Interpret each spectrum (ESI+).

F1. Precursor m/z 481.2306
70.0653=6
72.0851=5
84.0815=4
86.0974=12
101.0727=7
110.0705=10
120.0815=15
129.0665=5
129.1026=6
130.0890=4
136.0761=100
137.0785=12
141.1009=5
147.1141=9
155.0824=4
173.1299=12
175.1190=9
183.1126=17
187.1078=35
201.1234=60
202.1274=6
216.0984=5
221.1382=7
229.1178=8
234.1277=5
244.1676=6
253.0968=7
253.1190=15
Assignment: C22H33N4O8+; most likely C22H32N4O8 as [M+H]+. No structure assigned. Likely class: Polypeptides. Confidence 0.93. RT = 158 s.
Ranked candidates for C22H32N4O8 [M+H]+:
  CC(C)CC(NC(=O)C(N)CC(=O)O)C(=O)NC(Cc1ccc(O)cc1)C(=O)NC(C)C(=O)O (in silico) 0.07
  CCC(C)C(NC(=O)C(N)CC(=O)O)C(=O)NC(Cc1ccc(O)cc1)C(=O)NC(C)C(=O)O (in silico) 0.06
  something else 0.87
Annotated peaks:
  70.0653 = C4H8N+
  84.0815 = C5H10N+
  86.0974 = C5H12N+
  129.0665 = C5H9N2O2+
  155.0824 = C7H11N2O2+
  183.1126 = C9H15N2O2+
  187.1078 = C8H15N2O3+
  201.1234 = C9H17N2O3+
  216.0984 = C8H14N3O4+
  221.1382 = C10H21O5+
  229.1178 = C10H17N2O4+
  234.1277 = C17H16N+
  253.0968 = C15H13N2O2+
  253.1190 = C12H17N2O4+

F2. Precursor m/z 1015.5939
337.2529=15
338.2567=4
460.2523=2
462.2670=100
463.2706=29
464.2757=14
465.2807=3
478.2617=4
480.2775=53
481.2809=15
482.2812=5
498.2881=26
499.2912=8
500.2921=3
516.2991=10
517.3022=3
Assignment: Unknown. RT = 254 s

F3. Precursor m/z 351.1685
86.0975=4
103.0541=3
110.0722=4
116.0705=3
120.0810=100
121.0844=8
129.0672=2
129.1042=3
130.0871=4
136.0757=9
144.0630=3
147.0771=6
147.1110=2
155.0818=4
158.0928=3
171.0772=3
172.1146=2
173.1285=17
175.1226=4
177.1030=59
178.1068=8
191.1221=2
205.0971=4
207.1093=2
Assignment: C16H23N4O5+; most likely C16H22N4O5 as [M+H]+. No structure assigned. Confidence 0.93. RT = 63 s.
Ranked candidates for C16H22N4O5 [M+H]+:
  Gly-Phe-Gln, NCC(=O)NC(Cc1ccccc1)C(=O)NC(CCC(N)=O)C(=O)O 0.47
  something else 0.53
Annotated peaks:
  130.0871 = C6H12NO2+
  147.0771 = C5H11N2O3+
  173.1285 = C8H17N2O2+
  177.1030 = C10H13N2O+
  205.0971 = C11H13N2O2+

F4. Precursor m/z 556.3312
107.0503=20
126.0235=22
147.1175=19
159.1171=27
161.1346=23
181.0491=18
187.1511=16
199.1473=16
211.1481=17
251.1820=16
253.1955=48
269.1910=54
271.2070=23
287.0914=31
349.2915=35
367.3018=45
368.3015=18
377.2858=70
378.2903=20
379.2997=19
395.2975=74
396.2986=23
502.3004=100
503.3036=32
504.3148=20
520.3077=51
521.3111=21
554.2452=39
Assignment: Level 3: related to the [M+H]+ ion of a known compound, CC(C=CC(=O)NCCS(=O)(=O)O)C1CCC2C3C(O)C(O)C4CC(O)CCC4(C)C3CCC12C, with +C3H6 (+42.0470 Da). That gives C29H49NO7S ([M+H]+). The link is tentative. RT = 277 s.
Annotated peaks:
  159.1171 = C12H15+
  187.1511 = C11H23S+
  211.1481 = C16H19+
  253.1955 = C19H25+
  269.1910 = C19H25O+
  271.2070 = C19H27O+
  377.2858 = C27H37O+
  502.3004 = C29H44NO4S+
  520.3077 = C29H46NO5S+

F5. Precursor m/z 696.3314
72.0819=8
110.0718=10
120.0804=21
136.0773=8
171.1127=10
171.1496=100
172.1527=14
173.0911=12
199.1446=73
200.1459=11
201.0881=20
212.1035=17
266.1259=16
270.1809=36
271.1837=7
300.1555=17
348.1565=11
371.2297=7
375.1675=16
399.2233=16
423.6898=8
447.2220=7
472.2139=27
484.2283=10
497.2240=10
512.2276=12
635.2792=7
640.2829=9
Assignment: Level 4: C38H42FN7O5 | [M+H]+. RT = 196 s.
Annotated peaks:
  72.0819 = C4H10N+
  171.1127 = C8H15N2O2+
  171.1496 = C9H19N2O+
  199.1446 = C10H19N2O2+
  270.1809 = C13H24N3O3+
  300.1555 = C13H22N3O5+
  371.2297 = C17H31N4O5+
  375.1675 = C18H23N4O5+
  399.2233 = C27H28FN2+
  512.2276 = C35H29FN2O+•
  635.2792 = C36H36FN6O4+

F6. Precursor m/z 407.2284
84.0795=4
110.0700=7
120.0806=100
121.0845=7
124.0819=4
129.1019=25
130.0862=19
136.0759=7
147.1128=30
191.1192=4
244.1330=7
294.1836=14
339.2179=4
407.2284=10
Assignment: C20H31N4O5+; most likely C20H30N4O5 as [M+H]+. No structure assigned. Likely class: Polypeptides. Confidence 0.96. RT = 117 s.
Ranked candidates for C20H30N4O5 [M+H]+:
  CC(=O)NC(C)C(=O)NC(Cc1ccccc1)C(=O)NC(CCCCN)C(=O)O (in silico) 0.22
  something else 0.78
Annotated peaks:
  130.0862 = C6H12NO2+
  191.1192 = C11H15N2O+
  244.1330 = C15H18NO2+
  407.2284 = precursor

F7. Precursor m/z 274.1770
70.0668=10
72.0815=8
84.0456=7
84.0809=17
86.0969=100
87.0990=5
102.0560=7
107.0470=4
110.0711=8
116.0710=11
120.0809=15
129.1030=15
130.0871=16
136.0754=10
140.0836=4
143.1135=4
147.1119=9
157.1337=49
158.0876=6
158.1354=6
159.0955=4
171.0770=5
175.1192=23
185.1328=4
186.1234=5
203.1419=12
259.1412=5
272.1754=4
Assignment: C12H24N3O4+; most likely C12H23N3O4 as [M+H]+. No structure assigned. Likely class: Polypeptides. Confidence 0.96. RT = 42 s.
Ranked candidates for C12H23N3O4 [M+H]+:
  Ile-Ala-Ala, CCC(C)C(N)C(=O)NC(C)C(=O)NC(C)C(=O)O 0.15
  Leu-Ala-Ala, CC(C)CC(N)C(=O)NC(C)C(=O)NC(C)C(=O)O 0.11
  something else 0.74
Annotated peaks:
  72.0815 = C4H10N+
  84.0456 = C4H6NO+
  84.0809 = C5H10N+
  86.0969 = C5H12N+
  102.0560 = C4H8NO2+
  110.0711 = C5H8N3+
  116.0710 = C5H10NO2+
  130.0871 = C6H12NO2+
  157.1337 = C8H17N2O+
  171.0770 = C7H11N2O3+
  186.1234 = C8H16N3O2+
  203.1419 = C12H17N3+•

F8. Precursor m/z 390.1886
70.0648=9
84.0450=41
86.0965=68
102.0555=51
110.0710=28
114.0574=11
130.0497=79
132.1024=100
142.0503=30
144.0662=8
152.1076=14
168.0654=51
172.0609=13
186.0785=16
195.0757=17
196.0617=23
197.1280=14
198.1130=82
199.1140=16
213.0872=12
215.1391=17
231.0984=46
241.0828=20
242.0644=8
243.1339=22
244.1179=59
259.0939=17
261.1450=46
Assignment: C16H28N3O8+; most likely C16H27N3O8 as [M+H]+. No structure assigned. Likely class: Carboxylic acids and derivatives. Confidence 0.98. RT = 108 s.
Ranked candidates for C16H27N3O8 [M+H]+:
  CC(C)CC(NC(=O)CCC(NC(=O)CCC(N)C(=O)O)C(=O)O)C(=O)O (in silico) 0.20
  something else 0.80
Annotated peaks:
  70.0648 = C4H8N+
  84.0450 = C4H6NO+
  86.0965 = C5H12N+
  102.0555 = C4H8NO2+
  110.0710 = C5H8N3+
  130.0497 = C5H8NO3+
  132.1024 = C6H14NO2+
  142.0503 = C6H8NO3+
  144.0662 = C6H10NO3+
  152.1076 = C9H14NO+
  168.0654 = C8H10NO3+
  172.0609 = C7H10NO4+
  186.0785 = C11H10N2O+•
  196.0617 = C9H10NO4+
  197.1280 = C10H17N2O2+
  198.1130 = C10H16NO3+
  213.0872 = C9H13N2O4+
  215.1391 = C10H19N2O3+
  231.0984 = C9H15N2O5+
  241.0828 = C10H13N2O5+
  243.1339 = C11H19N2O4+
  244.1179 = C11H18NO5+
  259.0939 = C10H15N2O6+
  261.1450 = C11H21N2O5+

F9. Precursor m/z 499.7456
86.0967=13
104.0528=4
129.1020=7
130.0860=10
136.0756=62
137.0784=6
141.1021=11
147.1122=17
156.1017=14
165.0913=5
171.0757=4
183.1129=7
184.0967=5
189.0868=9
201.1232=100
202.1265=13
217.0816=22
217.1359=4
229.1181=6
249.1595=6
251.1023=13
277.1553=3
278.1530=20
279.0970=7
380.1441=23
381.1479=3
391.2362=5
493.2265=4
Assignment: Unknown. RT = 225 s

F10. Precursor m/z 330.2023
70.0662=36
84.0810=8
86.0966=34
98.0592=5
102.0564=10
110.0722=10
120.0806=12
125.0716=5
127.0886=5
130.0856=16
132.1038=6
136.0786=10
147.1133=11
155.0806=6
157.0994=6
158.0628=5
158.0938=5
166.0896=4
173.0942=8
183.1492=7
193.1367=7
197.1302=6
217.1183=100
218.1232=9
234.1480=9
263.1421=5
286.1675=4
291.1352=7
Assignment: C15H28N3O5+; most likely C15H27N3O5 as [M+H]+. No structure assigned. Confidence 0.95. RT = 71 s.
Ranked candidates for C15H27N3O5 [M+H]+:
  Ile-Pro-Thr, CCC(C)C(N)C(=O)N1CCCC1C(=O)NC(C(=O)O)C(C)O 0.08
  Leu-Thr-Pro, CC(C)CC(N)C(=O)NC(C(=O)N1CCCC1C(=O)O)C(C)O 0.04
  something else 0.88
Annotated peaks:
  70.0662 = C4H8N+
  84.0810 = C5H10N+
  86.0966 = C5H12N+
  110.0722 = C5H8N3+
  125.0716 = C6H9N2O+
  183.1492 = C10H19N2O+
  217.1183 = C9H17N2O4+

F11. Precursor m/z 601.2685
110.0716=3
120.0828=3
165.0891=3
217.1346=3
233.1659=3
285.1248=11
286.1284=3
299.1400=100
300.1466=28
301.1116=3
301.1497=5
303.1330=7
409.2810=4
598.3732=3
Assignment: C33H37N4O7+; most likely C33H36N4O7 as [M+H]+. No structure assigned. Likely class: Tetrapyrroles and derivatives. Confidence 0.93. RT = 307 s.
Annotated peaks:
  285.1248 = C16H17N2O3+
  299.1400 = C17H19N2O3+
  300.1466 = C14H22NO6+

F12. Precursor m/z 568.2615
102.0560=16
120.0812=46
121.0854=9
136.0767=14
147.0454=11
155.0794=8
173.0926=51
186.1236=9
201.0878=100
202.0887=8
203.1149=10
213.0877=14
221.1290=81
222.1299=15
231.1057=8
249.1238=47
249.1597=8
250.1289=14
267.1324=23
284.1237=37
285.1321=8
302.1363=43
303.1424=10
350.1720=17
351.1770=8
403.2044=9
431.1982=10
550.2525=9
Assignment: C25H38N5O10+; most likely C25H37N5O10 as [M+H]+. No structure assigned. Likely class: Polypeptides. Confidence 0.98. RT = 137 s.
Ranked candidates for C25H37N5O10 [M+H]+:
  CC(N)C(=O)NC(CCC(=O)O)C(=O)NC(C(=O)NC(Cc1ccccc1)C(=O)NC(C(=O)O)C(C)O)C(C)O (in silico) 0.19
  something else 0.81
Annotated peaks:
  102.0560 = C4H8NO2+
  147.0454 = C9H7O2+
  173.0926 = C7H13N2O3+
  186.1236 = C8H16N3O2+
  201.0878 = C8H13N2O4+
  203.1149 = C7H15N4O3+
  213.0877 = C9H13N2O4+
  221.1290 = C12H17N2O2+
  249.1238 = C13H17N2O3+
  249.1597 = C14H21N2O2+
  284.1237 = C12H18N3O5+
  302.1363 = C12H20N3O6+
  350.1720 = C17H24N3O5+
  403.2044 = C13H31N4O10+
  431.1982 = C24H25N5O3+•
  550.2525 = C25H36N5O9+

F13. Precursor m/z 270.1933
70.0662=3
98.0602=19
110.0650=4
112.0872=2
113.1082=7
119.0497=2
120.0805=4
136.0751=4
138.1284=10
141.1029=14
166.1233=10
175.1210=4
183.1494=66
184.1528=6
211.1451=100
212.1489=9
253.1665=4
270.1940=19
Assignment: C12H24N5O2+; most likely C12H23N5O2 as [M+H]+. No structure assigned. Likely class: Carboxylic acids and derivatives. Confidence 0.97. RT = 53 s.
Ranked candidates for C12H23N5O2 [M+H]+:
  cyclo(L-Leu-Arg), CC(C)CC1NC(=O)C(CCCNC(=N)N)NC1=O 0.44
  CCC(C)C1NC(=O)C(CCCNC(=N)N)NC1=O (in silico) 0.07
  something else 0.49
Annotated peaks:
  98.0602 = C5H8NO+
  113.1082 = C6H13N2+
  138.1284 = C9H16N+
  141.1029 = C7H13N2O+
  166.1233 = C10H16NO+
  183.1494 = C10H19N2O+
  211.1451 = C11H19N2O2+
  253.1665 = C12H21N4O2+
  270.1940 = precursor

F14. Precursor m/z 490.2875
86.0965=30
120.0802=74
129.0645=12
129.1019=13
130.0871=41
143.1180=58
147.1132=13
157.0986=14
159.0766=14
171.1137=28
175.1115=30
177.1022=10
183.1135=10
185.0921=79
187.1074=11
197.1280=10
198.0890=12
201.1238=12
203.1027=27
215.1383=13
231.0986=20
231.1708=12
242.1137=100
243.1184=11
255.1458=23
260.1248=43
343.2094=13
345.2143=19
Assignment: C21H40N5O8+; most likely C21H39N5O8 as [M+H]+. No structure assigned. Likely class: Polypeptides. Confidence 0.93. RT = 160 s.
Annotated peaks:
  86.0965 = C5H12N+
  130.0871 = C6H12NO2+
  143.1180 = C7H15N2O+
  159.0766 = C6H11N2O3+
  171.1137 = C8H15N2O2+
  177.1022 = C10H13N2O+
  183.1135 = C9H15N2O2+
  185.0921 = C8H13N2O3+
  187.1074 = C8H15N2O3+
  197.1280 = C10H17N2O2+
  198.0890 = C10H14O4+•
  201.1238 = C9H17N2O3+
  203.1027 = C8H15N2O4+
  231.0986 = C9H15N2O5+
  231.1708 = C11H23N2O3+
  242.1137 = C10H16N3O4+
  260.1248 = C10H18N3O5+
  343.2094 = C13H31N2O8+
  345.2143 = C15H29N4O5+

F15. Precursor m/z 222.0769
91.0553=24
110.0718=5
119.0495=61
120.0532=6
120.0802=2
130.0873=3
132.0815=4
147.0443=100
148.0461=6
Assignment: Ion formula C11H12NO4+; adduct and structure open. Confidence 1.00. RT = 139 s.
Annotated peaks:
  91.0553 = C7H7+
  119.0495 = C8H7O+
  147.0443 = C9H7O2+

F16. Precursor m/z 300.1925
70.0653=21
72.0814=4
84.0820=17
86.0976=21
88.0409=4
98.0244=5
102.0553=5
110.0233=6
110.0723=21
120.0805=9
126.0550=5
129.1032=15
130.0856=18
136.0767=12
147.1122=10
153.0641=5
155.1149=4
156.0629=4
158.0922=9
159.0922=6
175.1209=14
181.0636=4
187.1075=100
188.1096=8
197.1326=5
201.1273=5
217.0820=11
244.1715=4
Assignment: C14H26N3O4+; most likely C14H25N3O4 as [M+H]+. No structure assigned. Confidence 0.94. RT = 47 s.
Ranked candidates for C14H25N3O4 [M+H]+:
  Ile-Pro-Ala, CCC(C)C(N)C(=O)N1CCCC1C(=O)NC(C)C(=O)O 0.06
  Leu-Pro-Ala, CC(C)CC(N)C(=O)N1CCCC1C(=O)NC(C)C(=O)O 0.04
  something else 0.90
Annotated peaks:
  70.0653 = C4H8N+
  86.0976 = C5H12N+
  98.0244 = C4H4NO2+
  102.0553 = C4H8NO2+
  110.0233 = C5H4NO2+
  110.0723 = C5H8N3+
  126.0550 = C6H8NO2+
  130.0856 = C6H12NO2+
  158.0922 = C6H12N3O2+
  159.0922 = C10H11N2+
  187.1075 = C8H15N2O3+

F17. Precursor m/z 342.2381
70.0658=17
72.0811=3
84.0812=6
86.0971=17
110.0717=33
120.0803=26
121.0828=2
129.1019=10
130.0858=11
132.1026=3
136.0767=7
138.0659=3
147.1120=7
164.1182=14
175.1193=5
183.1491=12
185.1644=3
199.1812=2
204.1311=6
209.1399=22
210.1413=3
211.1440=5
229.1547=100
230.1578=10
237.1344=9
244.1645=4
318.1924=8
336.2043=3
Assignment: C17H32N3O4+; most likely C17H31N3O4 as [M+H]+. No structure assigned. Confidence 0.95. RT = 191 s.
Annotated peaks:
  70.0658 = C4H8N+
  84.0812 = C5H10N+
  86.0971 = C5H12N+
  110.0717 = C5H8N3+
  130.0858 = C6H12NO2+
  164.1182 = C9H14N3+
  183.1491 = C10H19N2O+
  229.1547 = C11H21N2O3+

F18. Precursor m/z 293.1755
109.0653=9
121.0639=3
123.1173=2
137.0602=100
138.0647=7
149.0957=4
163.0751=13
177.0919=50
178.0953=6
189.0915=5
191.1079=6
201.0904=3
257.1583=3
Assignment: C17H25O4+; most likely C17H24O4 as [M+H]+. No structure assigned. Confidence 0.98. RT = 262 s.
Ranked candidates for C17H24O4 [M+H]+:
  Cc1cc(O)cc2c1OC(C)(CCCC(C)C(=O)O)CC2 0.12
  Cc1cc(O)cc2c1OC(C)(CCC=C(CO)CO)CC2 0.07
  something else 0.81
Annotated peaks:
  109.0653 = C7H9O+
  137.0602 = C8H9O2+
  163.0751 = C10H11O2+
  177.0919 = C11H13O2+
  189.0915 = C12H13O2+
  191.1079 = C12H15O2+

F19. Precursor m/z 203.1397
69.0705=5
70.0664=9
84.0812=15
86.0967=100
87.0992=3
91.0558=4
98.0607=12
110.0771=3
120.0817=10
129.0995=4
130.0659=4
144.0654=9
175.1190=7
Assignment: C9H19N2O3+; most likely C9H18N2O3 as [M+H]+. No structure assigned. Likely class: Carboxylic acids and derivatives. Confidence 0.92. RT = 25 s.
Ranked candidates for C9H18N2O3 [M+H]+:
  Ala-Ile, CCC(C)C(NC(=O)C(C)N)C(=O)O 0.22
  Ala-Leu, CC(C)CC(NC(=O)C(C)N)C(=O)O 0.04
  something else 0.74
Annotated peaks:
  69.0705 = C5H9+
  84.0812 = C5H10N+
  86.0967 = C5H12N+
  98.0607 = C5H8NO+
  144.0654 = C6H10NO3+

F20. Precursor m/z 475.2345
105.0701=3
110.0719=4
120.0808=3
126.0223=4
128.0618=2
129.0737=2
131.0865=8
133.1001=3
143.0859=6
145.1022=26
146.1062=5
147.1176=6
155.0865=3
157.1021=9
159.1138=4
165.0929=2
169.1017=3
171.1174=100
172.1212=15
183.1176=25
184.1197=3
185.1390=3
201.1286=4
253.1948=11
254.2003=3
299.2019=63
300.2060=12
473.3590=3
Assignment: C26H35O8+; most likely C26H34O8 as [M+H]+. No structure assigned. Confidence 0.91. RT = 281 s.
Annotated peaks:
  131.0865 = C10H11+
  143.0859 = C11H11+
  145.1022 = C11H13+
  157.1021 = C12H13+
  171.1174 = C13H15+
  183.1176 = C14H15+
  253.1948 = C19H25+
  299.2019 = C20H27O2+

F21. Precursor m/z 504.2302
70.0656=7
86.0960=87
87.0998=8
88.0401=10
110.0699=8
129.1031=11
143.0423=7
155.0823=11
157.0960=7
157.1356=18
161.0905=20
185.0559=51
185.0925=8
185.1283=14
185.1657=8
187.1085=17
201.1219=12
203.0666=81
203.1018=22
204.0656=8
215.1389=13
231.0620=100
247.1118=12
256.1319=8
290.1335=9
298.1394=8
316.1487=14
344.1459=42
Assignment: C20H34N5O10+; most likely C20H33N5O10 as [M+H]+. No structure assigned. Likely class: Polypeptides. Confidence 0.97. RT = 67 s.
Ranked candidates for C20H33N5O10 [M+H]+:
  CC(C)CC(NC(=O)C(CC(=O)O)NC(=O)C(N)CC(=O)O)C(=O)NC(C)C(=O)NC(C)C(=O)O (in silico) 0.19
  something else 0.81
Annotated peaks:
  70.0656 = C4H8N+
  86.0960 = C5H12N+
  88.0401 = C3H6NO2+
  155.0823 = C7H11N2O2+
  185.0559 = C7H9N2O4+
  185.0925 = C8H13N2O3+
  185.1283 = C9H17N2O2+
  185.1657 = C10H21N2O+
  187.1085 = C8H15N2O3+
  203.0666 = C7H11N2O5+
  204.0656 = C11H10NO3+
  215.1389 = C10H19N2O3+
  231.0620 = C8H11N2O6+
  298.1394 = C13H20N3O5+
  344.1459 = C14H22N3O7+

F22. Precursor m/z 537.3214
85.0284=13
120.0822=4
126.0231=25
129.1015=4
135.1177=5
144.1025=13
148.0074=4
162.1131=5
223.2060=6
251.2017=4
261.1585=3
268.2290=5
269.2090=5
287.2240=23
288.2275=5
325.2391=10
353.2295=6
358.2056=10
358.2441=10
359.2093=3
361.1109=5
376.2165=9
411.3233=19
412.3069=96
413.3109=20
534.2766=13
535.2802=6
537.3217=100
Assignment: C25H49N2O8S+; most likely C25H48N2O8S as [M+H]+. No structure assigned. Confidence 0.92. RT = 275 s.
Ranked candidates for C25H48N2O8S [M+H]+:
  C[N+](C)(C)CC(CC(=O)[O-])OC(=O)CCCCCCCCCCCCCCC(=O)NCCS(=O)(=O)O (in silico) 0.19
  something else 0.81
Annotated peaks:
  85.0284 = C4H5O2+
  126.0231 = C2H8NO3S+
  135.1177 = C10H15+
  144.1025 = C7H14NO2+
  148.0074 = C4H6NO3S+
  162.1131 = C7H16NO3+
  223.2060 = C15H27O+
  268.2290 = C16H30NO2+
  287.2240 = C16H31O4+
  325.2391 = C19H33O4+
  353.2295 = C15H33N2O7+
  358.2056 = C18H32NO4S+
  358.2441 = C22H34N2S+•
  376.2165 = C18H34NO5S+
  411.3233 = C23H43N2O4+
  412.3069 = C23H42NO5+
  537.3217 = precursor

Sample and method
Organism or sample type: Mus musculus
Mass spectrometer: impact
Method: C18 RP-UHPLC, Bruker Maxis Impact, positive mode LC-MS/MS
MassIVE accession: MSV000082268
